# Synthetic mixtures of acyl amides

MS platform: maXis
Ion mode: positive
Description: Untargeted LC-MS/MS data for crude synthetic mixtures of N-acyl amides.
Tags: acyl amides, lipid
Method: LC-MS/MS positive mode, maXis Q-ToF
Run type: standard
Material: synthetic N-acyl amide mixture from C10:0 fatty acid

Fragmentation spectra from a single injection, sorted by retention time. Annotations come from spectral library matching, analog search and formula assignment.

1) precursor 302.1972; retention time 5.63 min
[81.0709,3] C6H9+; [83.0509,1]; [84.0448,85] C4H6NO+; [85.0306,2]; [85.0488,3]; [85.1012,6] C6H13+ (*CCCCCC); [95.0859,9] C7H11+; [102.0548,45] C4H8NO2+; [103.0596,2]; [111.0812,1] C7H11O+; [130.0501,100] C5H8NO3+; [131.0346,2] C5H7O4+ (*C(CCC(=O)O)C(=O)O); [131.0524,7]; [148.0607,62] C5H10NO4+ (*NC(CCC(=O)O)C(=O)O); [149.0646,2]; [155.1437,3] C10H19O+ (*C(=O)CCCCCCCCC); [240.2347,6]
Call: Glu-C10:0, C15H27NO5, [M+H]+, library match (level 2). SMILES CCCCCCCCCC(=O)NC(CCC(=O)O)C(=O)O

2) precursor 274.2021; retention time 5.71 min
[75.0640,2]; [81.0703,8] C6H9+; [84.0443,12] C4H6NO+; [85.1013,8] C6H13+; [86.0614,2]; [93.0695,1]; [95.0854,19] C7H11+; [102.0552,90] C4H8NO2+; [103.0572,4]; [120.0656,100] C4H10NO3+; [121.0679,3]; [137.1315,3]; [155.1430,6] C10H19O+; [210.1855,8] C13H24NO+ (loss of CH2O2 + H2O); [211.1905,1]; [212.1665,1]; [254.2493,6]; [255.2506,1]; [256.1917,5] C14H26NO3+ (loss of H2O)
Call: Ion C14H28NO4+, likely [M+H]+ of C14H27NO4; structure open.

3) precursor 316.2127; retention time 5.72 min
[81.0706,2] C6H9+; [85.1011,1] C6H13+ (*CCCCCC); [95.0863,1] C7H11+; [98.0602,65] C5H8NO+; [99.0636,3]; [116.0706,29] C5H10NO2+; [117.0745,2]; [125.0201,1]; [126.0550,2] C6H8NO2+; [127.0400,1] C6H7O3+; [142.0470,1]; [144.0658,100] C6H10NO3+; [145.0692,5]; [146.0695,1]; [149.0613,1]; [155.1437,3] C10H19O+ (*C(=O)CCCCCCCCC); [162.0766,30] C6H12NO4+ (*NC(CCCC(=O)O)C(=O)O); [163.0824,2]; [200.0239,2]; [274.1357,1]
Call: aminoadipic-acid-C10:0, C16H29NO5, [M+H]+, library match (level 2). SMILES CCCCCCCCCC(=O)NC(CCCC(=O)O)C(=O)O

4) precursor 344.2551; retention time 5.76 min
[81.0695,3] C6H9+; [85.1021,4] C6H13+; [95.0857,7] C7H11+; [113.0711,51] C5H9N2O+; [114.0558,3] C5H8NO2+; [114.0730,3]; [115.0852,2]; [128.0706,21] C6H10NO2+; [129.0731,2]; [130.0857,5] C6H12NO2+; [137.1325,2] C10H17+; [141.0651,2]; [154.1592,4] C10H20N+; [155.1439,9] C10H19O+; [156.0660,16]; [157.0688,2]; [172.1691,2] C10H22NO+; [173.0924,100] C7H13N2O3+; [174.0964,8]; [175.0975,1]; [295.2051,2]; [327.2318,2]
Call: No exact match. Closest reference: a known compound, CCCCCCCCCC(=O)NC(CCCNC(N)=O)C(=O)O ([M+H]+ 330.2387), shifted by +14.0157 (+CH2). 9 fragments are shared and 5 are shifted. Formula C17H33N3O4, [M+H]+. Suggests one more CH2 (methylated form or homolog). Treat the relationship as a lead only.

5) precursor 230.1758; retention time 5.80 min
[76.0400,47] C2H6NO2+; [77.0407,2]; [79.0556,5]; [80.0606,2]; [81.0706,44] C6H9+; [82.0725,2]; [85.0658,2] C5H9O+; [85.1013,33] C6H13+ (*CCCCCC); [86.1056,5]; [91.0554,3] C7H7+; [93.0710,9] C7H9+; [95.0861,100] C7H11+; [96.0888,8]; [105.0476,2]; [109.0987,2]; [137.1326,8] C10H17+ (loss of C2H7NO3); [155.1427,17] C10H19O+ (*C(=O)CCCCCCCCC); [156.1453,2]
Call: [M+H]+ of Gly-C10:0 (C12H23NO3); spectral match. CCCCCCCCCC(=O)NCC(=O)O

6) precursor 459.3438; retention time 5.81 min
[76.0395,28] C2H6NO2+; [81.0702,8] C6H9+; [85.1012,10] C6H13+; [95.0864,15] C7H11+; [97.1010,1]; [137.1326,11] C10H17+; [138.1367,1]; [144.0805,2]; [155.1434,100] C10H19O+; [156.1476,10]; [184.1714,2]; [212.1658,5] C12H22NO2+; [230.1756,83] C12H24NO3+; [231.1786,13]
Call: Best ion formula, uncertain: C24H47N2O6+.

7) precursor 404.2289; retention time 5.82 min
[81.0704,11] C6H9+; [95.0854,19] C7H11+; [126.0539,26]; [127.0392,26] C6H7O3+; [136.0393,58] C7H6NO2+; [140.0700,9] C7H10NO2+; [142.0505,19] C6H8NO3+; [144.0653,22] C6H10NO3+; [153.0548,11] C8H9O3+; [154.0497,38] C7H8NO3+; [155.0358,12]; [155.1432,23] C10H19O+; [158.0820,10] C7H12NO3+; [160.0626,8]; [164.0350,19] C8H6NO3+; [168.0649,46]; [170.0822,11] C8H12NO3+; [172.0619,10] C7H10NO4+; [172.1699,6] C10H22NO+; [182.0460,52] C8H8NO4+; [186.0771,39] C8H12NO4+; [190.0715,9] C7H12NO5+; [196.0605,51] C9H10NO4+; [197.0457,15] C9H9O5+; [200.0575,9]; [204.0868,52] C8H14NO5+; [205.0911,8]; [214.0704,46]; [218.0667,26] C8H12NO6+; [232.0824,100] C9H14NO6+; [233.0825,7]; [250.0922,44] C9H16NO7+; [251.0930,9]; [368.2071,9] C19H30NO6+ (loss of 2 H2O); [372.2058,19]; [386.2192,13] C19H32NO7+ (loss of H2O)
Call: Ion C19H34NO8+, likely [M+H]+ of C19H33NO8; structure open.

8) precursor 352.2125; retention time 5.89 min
[152.0711,100] C8H10NO2+; [153.0742,12]; [179.0517,5]; [180.0656,25] C9H10NO3+; [181.0688,9]; [197.0905,6]
Call: Level 2: DOPA-C10:0 | C19H29NO5 | [M+H]+ | CCCCCCCCCC(=O)NC(Cc1ccc(O)c(O)c1)C(=O)O Stereochemistry is not determined.

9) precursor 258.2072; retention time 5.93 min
[81.0699,3]; [85.1020,3]; [86.0604,100] C4H8NO+; [87.0444,20] C4H7O2+; [87.0628,3]; [95.0859,9] C7H11+; [96.0897,1]; [104.0705,10] C4H10NO2+; [155.1430,1]
Call: Ion C14H28NO3+, likely [M+H]+ of C14H27NO3; structure open.
Ranked candidates for C14H27NO3 [M+H]+: GABA-C10:0, CCCCCCCCCC(=O)NCCCC(=O)O 0.20 | something else 0.80

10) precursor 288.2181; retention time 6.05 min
[81.0702,5] C6H9+; [84.0457,4]; [85.1002,5]; [88.0398,11] C3H6NO2+; [95.0861,24] C7H11+; [102.0532,9]; [116.0725,29]; [121.1017,4]; [134.0820,100] C5H12NO3+; [135.0874,6]; [155.1440,9] C10H19O+; [180.1765,9]; [210.1831,6]; [270.2094,19]
Call: Ion formula C15H30NO4+; adduct and structure open.

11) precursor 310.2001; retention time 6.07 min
[107.0478,3]; [107.0879,3]; [111.0433,6]; [123.0808,7] C8H11O+; [125.0590,5]; [139.0410,3]; [144.0821,7] C10H10N+; [147.0808,4]; [153.0561,24]; [163.1158,8]; [181.1228,11] C11H17O2+; [191.1079,18] C12H15O2+; [195.1031,4]; [209.1182,100] C12H17O3+; [210.1220,17]; [219.0982,3]; [237.1123,17]; [238.1138,7]; [310.1955,5]
Call: Ion C15H29NNaO4+, likely [M+Na]+ of C15H29NO4; structure open. This ion alone may not settle the call.

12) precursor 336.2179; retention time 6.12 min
[85.1011,1] C6H13+ (*CCCCCC); [91.0546,6] C7H7+ benzyl/tropylium; [95.0494,2] C6H7O+ (*c1ccc(O)cc1); [95.0860,2] C7H11+; [119.0494,16] C8H7O+; [120.0527,1]; [121.0644,1] C8H9O+; [123.0443,23] C7H7O2+; [124.0481,2]; [136.0760,100] C8H10NO+ tyrosine immonium; [137.0790,9]; [147.0445,14] C9H7O2+; [148.0477,1]; [165.0552,48] C9H9O3+ (*C(Cc1ccc(O)cc1)C(=O)O); [166.0588,4]; [182.0819,17] C9H12NO3+ (*NC(Cc1ccc(O)cc1)C(=O)O); [183.0851,1]
Call: C19H29NO4, seen as [M+H]+. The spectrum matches C10:0 N-Acyl Tyrosine, CCCCCCCCCC(=O)NC(Cc1ccc(O)cc1)C(=O)O (MSI level 2).

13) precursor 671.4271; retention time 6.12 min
[119.0488,1]; [123.0447,2]; [136.0760,44] C8H10NO+; [137.0792,4]; [147.0436,1]; [155.1434,4]; [165.0550,25] C9H9O3+; [166.0584,3]; [182.0818,100] C9H12NO3+; [183.0848,10]; [184.0879,1]; [290.2121,5] C18H28NO2+; [318.2089,1]; [336.2181,19] C19H30NO4+; [337.2214,4]; [338.1959,1]
Call: Ion formula C38H59N2O8+; adduct and structure open.
Ranked candidates for C19H29NO4 [2M+H]+: C10:0 N-Acyl Tyrosine, CCCCCCCCCC(=O)NC(Cc1ccc(O)cc1)C(=O)O 0.30 | something else 0.70

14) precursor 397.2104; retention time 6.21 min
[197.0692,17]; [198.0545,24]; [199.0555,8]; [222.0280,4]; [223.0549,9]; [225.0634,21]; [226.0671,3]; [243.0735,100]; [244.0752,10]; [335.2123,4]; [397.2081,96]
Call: No annotation.

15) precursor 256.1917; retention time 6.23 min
[79.0558,3]; [81.0701,45] C6H9+; [82.0721,4]; [83.0874,4]; [84.0450,13] C4H6NO+; [85.0287,12] C4H5O2+; [85.1015,39] C6H13+; [95.0856,94] C7H11+; [96.0896,8]; [102.0552,100] C4H8NO2+; [103.0593,3]; [110.0974,3]; [137.1322,9] C10H17+; [140.0723,5]; [154.1584,3]; [155.1433,18] C10H19O+; [156.1456,3]; [161.1322,3]; [238.1815,14] C14H24NO2+ (loss of H2O)
Call: Ion C14H26NO3+, likely [M+H]+ of C14H25NO3; structure open.
Ranked candidates for C14H25NO3 [M+H]+: C10-homoserine lactone, CCCCCCCCCC(=O)NC1CCOC1=O 0.15 | something else 0.85

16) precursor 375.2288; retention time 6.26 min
[130.0654,20] C9H8N+; [131.0691,2]; [132.0448,12] C8H6NO+; [133.0463,1]; [157.0765,30] C10H9N2+; [158.0605,39] C10H8NO+; [159.0641,5]; [175.0871,100] C10H11N2O+; [176.0902,12]; [186.0556,1]; [203.0820,11] C11H11N2O2+; [204.0675,3]; [221.0928,33] C11H13N2O3+; [222.0952,4]
Call: Ion C21H31N2O4+, likely [M+H]+ of C21H30N2O4; structure open.
Ranked candidates for C21H30N2O4 [M+H]+: CCCCCCCCCC(=O)NC(CC1C(=O)Nc2ccccc21)C(=O)O (in silico) 0.07 | CCCCCCCCCC(=O)NC(Cc1c[nH]c2ccc(O)cc12)C(=O)O (in silico) 0.06 | something else 0.87

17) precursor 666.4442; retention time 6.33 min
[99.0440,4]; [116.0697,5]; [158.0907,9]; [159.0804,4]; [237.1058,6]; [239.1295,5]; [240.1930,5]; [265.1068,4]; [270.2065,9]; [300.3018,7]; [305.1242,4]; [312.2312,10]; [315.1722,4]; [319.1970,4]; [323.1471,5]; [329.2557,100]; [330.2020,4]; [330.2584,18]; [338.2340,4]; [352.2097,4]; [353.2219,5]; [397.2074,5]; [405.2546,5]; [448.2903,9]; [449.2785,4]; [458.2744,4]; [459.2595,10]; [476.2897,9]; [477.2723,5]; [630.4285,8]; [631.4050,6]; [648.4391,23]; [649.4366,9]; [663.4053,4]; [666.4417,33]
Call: Unknown.

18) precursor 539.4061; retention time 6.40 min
[116.0707,87] C5H10NO2+; [117.0738,5]; [155.1432,5] C10H19O+; [224.2020,8] C14H26NO+; [225.2049,1]; [252.1971,2]; [270.2072,100] C15H28NO3+; [271.2103,18]; [272.2133,2]; [292.1897,1]; [293.1926,1]
Call: Ion formula C30H55N2O6+; adduct and structure open. Likely class: Carboxylic acids and derivatives.
